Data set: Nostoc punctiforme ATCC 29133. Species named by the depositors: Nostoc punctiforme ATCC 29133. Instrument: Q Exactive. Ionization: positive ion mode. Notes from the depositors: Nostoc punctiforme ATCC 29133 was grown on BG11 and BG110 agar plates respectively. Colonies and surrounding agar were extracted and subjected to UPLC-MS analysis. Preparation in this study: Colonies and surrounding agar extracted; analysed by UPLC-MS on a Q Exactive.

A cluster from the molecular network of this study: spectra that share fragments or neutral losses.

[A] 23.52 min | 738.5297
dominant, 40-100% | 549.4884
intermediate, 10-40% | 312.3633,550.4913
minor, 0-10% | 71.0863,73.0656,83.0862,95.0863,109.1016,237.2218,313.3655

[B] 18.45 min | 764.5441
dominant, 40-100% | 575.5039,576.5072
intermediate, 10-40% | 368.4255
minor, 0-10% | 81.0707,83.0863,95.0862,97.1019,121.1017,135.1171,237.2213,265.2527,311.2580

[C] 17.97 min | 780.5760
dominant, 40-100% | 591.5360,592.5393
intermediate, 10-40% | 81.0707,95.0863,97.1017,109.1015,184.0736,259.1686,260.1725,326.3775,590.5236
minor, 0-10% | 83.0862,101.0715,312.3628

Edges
B vs A: delta m/z 26.0144, +C2H2
C vs A: delta m/z 42.0464, +C3H6

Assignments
A: Fragments are those of a phosphatidylglycerol (or its isomer BMP). Mass fits PG 32:1, C38H73O10P, as [M+NH4]+.
B: phosphatidylglycerol (or its isomer BMP); PG 34:2; C40H75O10P; [M+NH4]+.
C: PG 35:1, C41H79O10P, [M+NH4]+; phosphatidylglycerol (or its isomer BMP) by its class-specific fragments.
